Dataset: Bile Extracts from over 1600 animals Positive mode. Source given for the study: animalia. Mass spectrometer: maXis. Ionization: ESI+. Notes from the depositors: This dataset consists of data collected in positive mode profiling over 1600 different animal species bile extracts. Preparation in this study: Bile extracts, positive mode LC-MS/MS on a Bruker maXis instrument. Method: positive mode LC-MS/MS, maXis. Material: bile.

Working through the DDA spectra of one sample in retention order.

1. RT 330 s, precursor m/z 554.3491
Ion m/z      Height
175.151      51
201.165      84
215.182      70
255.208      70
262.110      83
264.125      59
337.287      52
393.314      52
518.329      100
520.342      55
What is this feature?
The ion is C30H52NO6S+.
Annotated peaks: 175.151: C10H23S+; 201.165: C15H21+; 215.182: C13H27S+; 262.110: C11H20NO4S+; 264.125: C11H22NO4S+; 337.287: C25H37+; 393.314: C28H41O+ (loss of C2H11NO5S); 518.329: C30H48NO4S+ (loss of 2 H2O)

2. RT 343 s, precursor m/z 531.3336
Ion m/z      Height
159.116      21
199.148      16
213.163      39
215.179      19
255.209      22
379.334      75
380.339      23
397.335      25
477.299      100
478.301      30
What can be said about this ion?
The ion is C28H51O7S+.
Annotated peaks: 159.116: C12H15+; 199.148: C15H19+; 213.163: C16H21+; 215.179: C16H23+; 255.209: C19H27+; 477.299: C28H45O4S+ (loss of 3 H2O)

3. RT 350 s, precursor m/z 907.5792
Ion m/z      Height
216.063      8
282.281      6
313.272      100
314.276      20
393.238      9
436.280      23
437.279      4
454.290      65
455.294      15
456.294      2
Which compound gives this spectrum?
The ion is C42H89N2O14P2+.
Annotated peaks: 216.063: C5H15NO6P+; 282.281: C18H36NO+; 313.272: C19H37O3+; 436.280: C21H43NO6P+; 454.290: C21H45NO7P+

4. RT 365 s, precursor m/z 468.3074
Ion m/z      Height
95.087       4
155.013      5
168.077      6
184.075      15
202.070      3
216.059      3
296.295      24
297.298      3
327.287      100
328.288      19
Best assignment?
The ion is C22H47NO7P+.
Annotated peaks: 168.077: C5H15NO3P+; 184.075: C12H10NO+; 296.295: C19H38NO+ (loss of C3H9O6P); 327.287: C20H39O3+ (loss of C2H8NO4P)

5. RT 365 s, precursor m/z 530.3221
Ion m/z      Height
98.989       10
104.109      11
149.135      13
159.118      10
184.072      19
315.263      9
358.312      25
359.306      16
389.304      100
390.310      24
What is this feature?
The ion is C27H49NO7P+. Class: Glycerophospholipids.
Annotated peaks: 184.072: C5H15NO4P+; 358.312: C24H40NO+ (loss of C3H9O6P); 389.304: C25H41O3+ (loss of C2H8NO4P)

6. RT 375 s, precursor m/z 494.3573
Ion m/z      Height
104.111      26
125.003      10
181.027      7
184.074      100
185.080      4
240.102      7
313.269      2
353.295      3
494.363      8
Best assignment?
C25H53NO6P+; most likely C25H52NO6P as [M+H]+. No structure assigned. Class: Glycerophospholipids.

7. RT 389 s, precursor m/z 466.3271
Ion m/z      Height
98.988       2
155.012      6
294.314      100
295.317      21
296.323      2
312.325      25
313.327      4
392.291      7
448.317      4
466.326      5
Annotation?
The ion is C23H49NO6P+.
Annotated peaks: 294.314: C20H40N+ (loss of C3H9O6P); 312.325: C20H42NO+ (loss of C3H7O5P); 392.291: C20H43NO4P+ (loss of C3H6O2); 466.326: precursor

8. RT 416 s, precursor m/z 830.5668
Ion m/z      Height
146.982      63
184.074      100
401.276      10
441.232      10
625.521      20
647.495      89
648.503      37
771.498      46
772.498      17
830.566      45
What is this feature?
The ion is C46H82NNaO8P+.
Annotated peaks: 146.982: C2H5NaO4P+; 771.498: C43H73NaO8P+ (loss of C3H9N); 830.566: precursor

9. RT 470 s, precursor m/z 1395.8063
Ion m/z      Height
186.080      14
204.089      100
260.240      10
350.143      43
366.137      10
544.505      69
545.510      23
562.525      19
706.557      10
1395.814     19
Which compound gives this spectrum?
The ion is C65H120N4NaO26+. Another ion of the same compound would help confirm this.

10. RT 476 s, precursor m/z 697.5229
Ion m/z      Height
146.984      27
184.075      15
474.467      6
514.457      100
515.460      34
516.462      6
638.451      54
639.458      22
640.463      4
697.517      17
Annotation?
[M+Na]+ of SM 32:1;O2, C37H75N2O6P.
Annotated peaks: 146.984: C4H4O4P+; 184.075: C12H10NO+; 638.451: C34H66NNaO6P+ (loss of C3H9N); 697.517: precursor

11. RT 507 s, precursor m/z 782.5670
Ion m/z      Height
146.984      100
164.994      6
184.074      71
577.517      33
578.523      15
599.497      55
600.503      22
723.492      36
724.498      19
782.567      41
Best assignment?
C42H82NNaO8P+; most likely C42H82NO8P as [M+Na]+. No structure assigned.
Annotated peaks: 146.984: C4H4O4P+; 723.492: C39H73NaO8P+ (loss of C3H9N); 782.567: precursor

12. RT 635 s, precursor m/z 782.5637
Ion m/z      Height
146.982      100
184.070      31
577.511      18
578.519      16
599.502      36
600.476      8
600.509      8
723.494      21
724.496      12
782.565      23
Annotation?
C42H82NNaO8P+; most likely C42H82NO8P as [M+Na]+. No structure assigned. Class: Glycerophospholipids.
Annotated peaks: 146.982: C2H5NaO4P+; 723.494: C39H73NaO8P+ (loss of C3H9N); 782.565: precursor
